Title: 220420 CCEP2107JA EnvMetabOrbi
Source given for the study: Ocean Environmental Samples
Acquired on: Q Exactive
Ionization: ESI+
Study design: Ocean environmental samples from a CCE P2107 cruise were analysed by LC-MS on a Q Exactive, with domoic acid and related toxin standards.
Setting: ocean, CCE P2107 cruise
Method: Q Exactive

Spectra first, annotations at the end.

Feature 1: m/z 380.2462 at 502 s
dominant [>33%]: m/z 126.022 [C2H8NO3S+]
intermediate [8-33%]: m/z 345.169, 362.237 [C18H36NO4S+], 363.180
minor [<8%]: m/z 81.070 [C6H9+], 83.086 [C6H11+], 93.070 [C7H9+], 95.086 [C7H11+], 107.086 [C8H11+], 108.012, 109.065, 109.101 [C8H13+], 119.086, 121.101, 133.101, 135.080, 135.117, 145.101, 149.096, 159.117, 161.096, 179.107 [C11H15O2+], 235.170 [C15H23O2+], 237.222 [C16H29O+], 257.154, 263.164, 271.170, 285.149, 299.164, 303.160, 313.144, 317.176, 327.159, 331.155, 345.208, 363.219
Feature 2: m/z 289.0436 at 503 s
dominant [>33%]: m/z 131.086, 149.096, 191.107 [C12H15O2+], 209.117 [C12H17O3+]
intermediate [8-33%]: m/z 79.054 [C6H7+], 93.070 [C7H9+], 105.070 [C8H9+], 107.086 [C8H11+], 121.065 [C8H9O+], 121.101, 145.101, 163.112 [C11H15O+]
minor [<8%]: m/z 81.070, 83.049, 91.054 [C7H7+], 95.049, 107.049 [C7H7O+], 109.065, 117.070, 119.086 [C9H11+], 125.060, 135.081 [C9H11O+], 135.117, 139.075, 147.081 [C10H11O+], 147.117, 149.061, 151.075, 153.055 [C8H9O3+], 165.091 [C10H13O2+], 167.070, 167.107, 173.096 [C12H13O+], 229.023 [C10H14BrO+], 271.169, 289.044 [C12H18BrO3+ (precursor)]
Feature 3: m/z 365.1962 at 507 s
dominant [>33%]: m/z 95.049 [C6H7O+], 165.091 [C10H13O2+]
intermediate [8-33%]: m/z 109.065 [C7H9O+], 119.086 [C9H11+], 137.060 [C8H9O2+], 147.081 [C10H11O+], 155.071 [C8H11O3+], 169.086 [C9H13O3+]
minor [<8%]: m/z 81.070 [C6H9+], 91.054 [C7H7+], 93.070 [C7H9+], 95.086 [C7H11+], 105.070 [C8H9+], 107.086 [C8H11+], 109.101 [C8H13+], 121.101, 123.081 [C8H11O+], 131.085, 133.101, 135.081 [C9H11O+], 145.101, 149.096, 159.117 [C12H15+], 161.097 [C11H13O+], 171.118 [C13H15+], 175.112 [C12H15O+], 213.128 [C15H17O+], 269.154 [C18H21O2+], 287.165 [C18H23O3+], 301.181 [C19H25O3+], 315.159 [C19H23O4+], 329.176 [C20H25O4+], 333.171 [C19H25O5+], 347.186 [C20H27O5+], 348.188, 365.196 [C20H29O6+ (precursor)]
Feature 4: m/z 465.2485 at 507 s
dominant [>33%]: m/z 83.049 [C5H7O+], 133.101, 149.096, 155.034 [C7H7O4+], 337.180 [C22H25O3+], 369.207 [C23H29O4+], 387.218 [C23H31O5+], 447.239 [C25H35O7+]
intermediate [8-33%]: m/z 93.070 [C7H9+], 105.070 [C8H9+], 107.086 [C8H11+], 119.086 [C9H11+], 121.065 [C8H9O+], 121.101, 131.086, 135.081 [C9H11O+], 139.075 [C8H11O2+], 145.101, 147.117 [C11H15+], 151.112 [C10H15O+], 157.101 [C12H13+], 159.117 [C12H15+], 175.112 [C12H15O+], 185.133 [C14H17+], 191.107 [C12H15O2+], 193.122 [C12H17O2+], 245.153 [C16H21O2+], 295.169, 309.185, 311.258, 327.194, 351.197 [C23H27O3+], 355.190 [C22H27O4+], 373.203, 397.202 [C24H29O5+], 429.228 [C25H33O6+]
Feature 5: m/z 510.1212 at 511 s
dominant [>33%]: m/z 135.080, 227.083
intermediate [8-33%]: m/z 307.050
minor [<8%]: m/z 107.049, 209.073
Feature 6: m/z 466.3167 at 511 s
dominant [>33%]: m/z 107.086 [C8H11+], 109.101 [C8H13+], 121.101, 133.101, 135.117 [C10H15+], 147.117 [C11H15+], 159.117 [C12H15+], 161.133 [C12H17+], 173.133 [C13H17+], 187.148 [C14H19+], 430.296 [C26H40NO4+], 466.318 [C26H44NO6+ (precursor)]
intermediate [8-33%]: m/z 81.070 [C6H9+], 84.081 [C5H10N+], 93.070 [C7H9+], 95.086 [C7H11+], 105.070 [C8H9+], 106.050 [C3H8NO3+], 109.065 [C7H9O+], 119.086 [C9H11+], 123.117 [C9H15+], 131.086, 145.101, 149.096, 149.133 [C11H17+], 151.112 [C10H15O+], 165.128 [C11H17O+], 175.148 [C13H19+], 189.164 [C14H21+], 236.149 [C10H22NO5+], 239.091 [C12H15O5+], 243.211 [C18H27+], 325.253 [C23H33O+], 348.254 [C21H34NO3+], 412.285 [C26H38NO3+], 448.307 [C26H42NO5+]
Feature 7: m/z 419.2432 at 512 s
dominant [>33%]: m/z 131.086, 145.101, 149.096, 167.107 [C10H15O2+], 191.107 [C12H15O2+], 209.117 [C12H17O3+]
intermediate [8-33%]: m/z 79.054 [C6H7+], 81.070 [C6H9+], 91.054 [C7H7+], 93.070 [C7H9+], 95.049 [C6H7O+], 105.070 [C8H9+], 107.086 [C8H11+], 109.065 [C7H9O+], 119.086 [C9H11+], 121.065 [C8H9O+], 121.101, 123.081 [C8H11O+], 133.101, 135.081 [C9H11O+], 147.081 [C10H11O+], 147.117 [C11H15+], 151.076 [C9H11O2+], 151.112 [C10H15O+], 153.055 [C8H9O3+], 163.112 [C11H15O+], 175.112 [C12H15O+], 193.122 [C12H17O2+], 254.147, 359.222 [C22H31O4+], 419.245 [C24H35O6+ (precursor)]
minor [<8%]: m/z 95.086 [C7H11+], 111.080 [C7H11O+], 149.024 [C8H5O3+], 165.091 [C10H13O2+], 173.097 [C12H13O+]
Feature 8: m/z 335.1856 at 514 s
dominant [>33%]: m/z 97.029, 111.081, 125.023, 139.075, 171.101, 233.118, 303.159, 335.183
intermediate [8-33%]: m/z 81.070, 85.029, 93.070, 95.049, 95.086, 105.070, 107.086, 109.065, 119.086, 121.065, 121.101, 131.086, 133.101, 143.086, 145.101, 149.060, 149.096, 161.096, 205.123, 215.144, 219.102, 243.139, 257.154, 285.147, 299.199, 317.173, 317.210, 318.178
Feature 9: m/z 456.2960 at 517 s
dominant [>33%]: m/z 95.086 [C7H11+], 109.101 [C8H13+], 133.101, 137.096 [C9H13O+], 149.096, 151.076 [C9H11O2+], 161.133 [C12H17+], 169.086 [C9H13O3+], 177.091 [C11H13O2+], 195.102 [C11H15O3+], 213.112 [C11H17O4+], 385.238 [C24H33O4+], 403.249 [C24H35O5+]
intermediate [8-33%]: m/z 79.055 [C6H7+], 81.070 [C6H9+], 91.054 [C7H7+], 93.070 [C7H9+], 95.049 [C6H7O+], 105.070 [C8H9+], 107.086 [C8H11+], 109.065 [C7H9O+], 119.086 [C9H11+], 121.065 [C8H9O+], 121.101, 123.081 [C8H11O+], 125.060 [C7H9O2+], 131.086, 135.081 [C9H11O+], 145.101, 147.081 [C10H11O+], 159.081 [C11H11O+], 167.107 [C10H15O2+], 211.096, 229.159 [C16H21O+], 307.155, 367.227 [C24H31O3+]
Feature 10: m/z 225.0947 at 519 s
dominant [>33%]: m/z 133.101, 147.117 [C11H15+], 151.112 [C10H15O+], 165.073 [C10H13S+]
intermediate [8-33%]: m/z 81.070 [C6H9+], 91.054 [C7H7+], 93.070 [C7H9+], 105.070 [C8H9+], 109.065 [C7H9O+], 119.086 [C9H11+], 131.086, 145.101, 151.076 [C9H11O2+], 165.128 [C11H17O+], 169.086, 175.112 [C12H15O+], 191.107 [C12H15O2+], 193.123 [C12H17O2+], 207.138, 225.094 [C12H17O2S+ (precursor)]
minor [<8%]: m/z 79.054 [C6H7+], 95.049 [C6H7O+], 95.086, 107.086 [C8H11+], 109.101 [C8H13+], 121.101, 123.026 [C7H7S+], 123.081 [C8H11O+], 123.117 [C9H15+], 135.081 [C9H11O+], 137.060 [C8H9O2+], 147.081, 149.096, 179.089 [C11H15S+], 207.084 [C12H15OS+], 207.174
Feature 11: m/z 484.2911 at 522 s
dominant [>33%]: m/z 101.060 [C5H9O2+], 207.102 [C12H15O3+]
intermediate [8-33%]: m/z 131.086, 133.101, 145.101, 149.096, 151.076 [C9H11O2+], 151.112 [C10H15O+], 161.096 [C11H13O+], 165.091 [C10H13O2+], 191.107 [C12H15O2+], 209.117 [C12H17O3+], 221.117 [C13H17O3+], 239.128 [C13H19O4+], 449.257
minor [<8%]: m/z 91.054 [C7H7+], 93.070 [C7H9+], 105.070 [C8H9+], 107.049 [C7H7O+], 107.086 [C8H11+], 109.065 [C7H9O+], 119.086 [C9H11+], 121.065 [C8H9O+], 132.089, 135.081 [C9H11O+], 143.086 [C11H11+], 147.080 [C10H11O+], 163.112 [C11H15O+], 167.107 [C10H15O2+], 179.107 [C11H15O2+], 181.086 [C10H13O3+], 189.092 [C12H13O2+], 193.123 [C12H17O2+], 210.121, 223.133 [C13H19O3+], 435.244
Feature 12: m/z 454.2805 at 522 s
dominant [>33%]: m/z 107.086 [C8H11+], 131.086, 135.081 [C9H11O+], 151.076 [C9H11O2+], 169.086 [C9H13O3+], 246.028, 401.233 [C24H33O5+]
intermediate [8-33%]: m/z 79.054 [C6H7+], 81.070 [C6H9+], 91.054 [C7H7+], 93.070 [C7H9+], 95.049 [C6H7O+], 95.086 [C7H11+], 105.070 [C8H9+], 109.065 [C7H9O+], 119.086 [C9H11+], 121.065 [C8H9O+], 121.101, 123.081 [C8H11O+], 125.060 [C7H9O2+], 133.101, 147.080 [C10H11O+], 149.096, 159.117 [C12H15+], 165.091 [C10H13O2+], 167.107 [C10H15O2+], 175.112 [C12H15O+], 177.091 [C11H13O2+], 184.074 [C9H12O4+•], 195.102 [C11H15O3+], 213.112 [C11H17O4+], 275.128, 293.138 [C16H21O5+], 363.086, 383.223 [C24H31O4+], 419.249
Feature 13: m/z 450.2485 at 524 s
dominant [>33%]: m/z 223.097 [C12H15O4+]
intermediate [8-33%]: m/z 135.081 [C9H11O+], 159.081 [C11H11O+], 163.076 [C10H11O2+], 177.091 [C11H13O2+]
minor [<8%]: m/z 81.070, 93.070, 95.049, 105.070, 107.086 [C8H11+], 109.065, 109.101, 111.081, 119.086, 121.065 [C8H9O+], 121.101, 131.086, 133.101, 145.065 [C10H9O+], 145.102, 147.081, 149.060 [C9H9O2+], 149.096, 151.075, 151.112, 161.096, 181.086, 187.075, 195.102, 205.086 [C12H13O3+], 207.101, 213.112 [C11H17O4+], 397.196, 401.198, 415.213 [C24H31O6+], 433.227
Feature 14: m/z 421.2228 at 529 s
dominant [>33%]: m/z 133.101, 167.071 [C9H11O3+], 181.086 [C10H13O3+], 235.133 [C14H19O3+], 331.154 [C19H23O5+], 403.210
intermediate [8-33%]: m/z 81.070 [C6H9+], 93.070 [C7H9+], 95.086 [C7H11+], 105.070 [C8H9+], 107.086 [C8H11+], 109.065 [C7H9O+], 113.060 [C6H9O2+], 119.086 [C9H11+], 125.060 [C7H9O2+], 131.086, 145.101, 147.117 [C11H15+], 149.096, 151.112 [C10H15O+], 157.101 [C12H13+], 159.117 [C12H15+], 171.117 [C13H15+], 175.112 [C12H15O+], 193.122 [C12H17O2+], 209.081 [C11H13O4+], 217.123 [C14H17O2+], 271.134 [C17H19O3+], 325.217 [C22H29O2+], 343.190 [C21H27O4+], 343.228 [C22H31O3+], 357.206 [C22H29O4+], 361.239, 385.196, 385.245, 421.222 [C23H33O7+ (precursor)]
Feature 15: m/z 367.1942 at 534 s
dominant [>33%]: m/z 93.070 [C7H9+], 105.070 [C8H9+], 133.065 [C9H9O+], 367.194 [C20H31O4S+ (precursor)]
intermediate [8-33%]: m/z 79.054 [C6H7+], 81.070 [C6H9+], 91.054 [C7H7+], 95.086 [C7H11+], 107.049 [C7H7O+], 107.086 [C8H11+], 117.070 [C9H9+], 119.086 [C9H11+], 121.065 [C8H9O+], 121.101, 131.086, 133.101, 143.086 [C11H11+], 145.065 [C10H9O+], 145.101, 147.081 [C10H11O+], 147.117 [C11H15+], 157.101 [C12H13+], 159.081 [C11H11O+], 159.117 [C12H15+], 171.117 [C13H15+], 173.096 [C12H13O+], 173.133 [C13H17+], 199.112 [C14H15O+], 349.183 [C20H29O3S+]
minor [<8%]: m/z 95.049 [C6H7O+], 129.070 [C10H9+], 137.060 [C8H9O2+], 157.065 [C11H9O+], 171.081 [C12H11O+], 185.096 [C13H13O+], 199.148 [C15H19+]
Feature 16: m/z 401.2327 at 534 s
dominant [>33%]: m/z 79.054 [C6H7+], 91.054 [C7H7+], 93.070 [C7H9+], 95.085 [C7H11+], 105.070 [C8H9+], 107.086 [C8H11+], 109.065 [C7H9O+], 123.081 [C8H11O+], 131.086, 135.081 [C9H11O+], 149.096, 151.076 [C9H11O2+], 169.086 [C9H13O3+], 383.223 [C24H31O4+], 401.233 [C24H33O5+ (precursor)]
intermediate [8-33%]: m/z 81.070 [C6H9+], 95.049 [C6H7O+], 97.065 [C6H9O+], 119.086 [C9H11+], 121.065 [C8H9O+], 121.101, 125.060 [C7H9O2+], 133.065 [C9H9O+], 133.101, 145.101, 147.081 [C10H11O+], 149.060 [C9H9O2+], 157.101 [C12H13+], 159.117 [C12H15+], 165.091 [C10H13O2+], 171.117 [C13H15+], 173.096 [C12H13O+], 177.091 [C11H13O2+], 195.101 [C11H15O3+], 211.095, 227.144 [C16H19O+]
Feature 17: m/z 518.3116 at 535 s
dominant [>33%]: m/z 97.065 [C6H9O+], 500.302 [C29H42NO6+], 518.312 [C29H44NO7+ (precursor)]
intermediate [8-33%]: m/z 80.050 [C5H6N+], 82.065 [C5H8N+], 131.085, 133.101, 140.071 [C7H10NO2+], 149.096, 440.281 [C27H38NO4+]
minor [<8%]: m/z 83.049 [C5H7O+], 93.070 [C7H9+], 95.049 [C6H7O+], 95.086 [C7H11+], 107.086 [C8H11+], 109.065 [C7H9O+], 109.101 [C8H13+], 121.065 [C8H9O+], 135.081 [C9H11O+], 145.101, 147.080 [C10H11O+], 151.112 [C10H15O+], 161.096 [C11H13O+], 167.107 [C10H15O2+], 173.096 [C12H13O+], 191.107 [C12H15O2+], 193.123 [C12H17O2+], 194.118 [C11H16NO2+], 209.117 [C12H17O3+], 211.113 [C15H15O+], 254.140 [C13H20NO4+], 327.197, 422.273, 456.312 [C28H42NO4+], 482.292 [C29H40NO5+], 483.241
Feature 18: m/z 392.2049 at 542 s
dominant [>33%]: m/z 149.024 [C8H5O3+], 392.205 [C19H31NNaO6+ (precursor)]
intermediate [8-33%]: m/z 150.027, 357.207, 375.178 [C19H28NaO6+]
minor [<8%]: m/z 81.070 [C6H9+], 85.029 [C4H5O2+], 93.070 [C7H9+], 95.086 [C7H11+], 105.070 [C8H9+], 107.086 [C8H11+], 109.065 [C7H9O+], 119.085 [C9H11+], 123.081 [C8H11O+], 133.101, 145.101, 147.117 [C11H15+], 149.097, 151.112 [C10H15O+], 155.107 [C9H15O2+], 157.101 [C12H13+], 165.091 [C10H13O2+], 167.034 [C8H7O4+], 171.117 [C13H15+], 231.113, 232.116 [C8H19NNaO5+], 297.149 [C19H21O3+], 297.185, 311.201, 315.160 [C19H23O4+], 329.175, 339.195, 343.155, 347.185, 357.169, 375.223

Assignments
1 (380.2462): C18H38NO5S+; most likely C18H37NO5S as [M+H]+. No structure assigned. Likely class: Fatty Acyls.
2 (289.0436): C12H18BrO3+; most likely C12H17BrO3 as [M+H]+. No structure assigned.
3 (365.1962): Composition C20H29O6+; not identified further.
4 (465.2485): Composition C25H37O8+; not identified further.
5 (510.1212): No confident match or formula.
6 (466.3167): Composition C26H44NO6+; not identified further.
7 (419.2432): Composition C24H35O6+; not identified further.
8 (335.1856): Unknown.
9 (456.2960): C24H42NO7+; most likely C24H38O7 as [M+NH4]+. No structure assigned.
10 (225.0947): Ion formula probably C12H17O2S+.
11 (484.2911): C25H42NO8+; most likely C25H38O8 as [M+NH4]+. No structure assigned.
12 (454.2805): C24H40NO7+; most likely C24H36O7 as [M+NH4]+. No structure assigned.
13 (450.2485): C24H36NO7+; most likely C24H32O7 as [M+NH4]+. No structure assigned.
14 (421.2228): Composition C23H33O7+; not identified further.
15 (367.1942): Formula only (level 4): C20H30O4S, [M+H]+.
16 (401.2327): Composition C24H33O5+; not identified further.
17 (518.3116): Composition C29H44NO7+; not identified further.
18 (392.2049): Composition C19H31NNaO6+; not identified further. This ion alone may not settle the call.
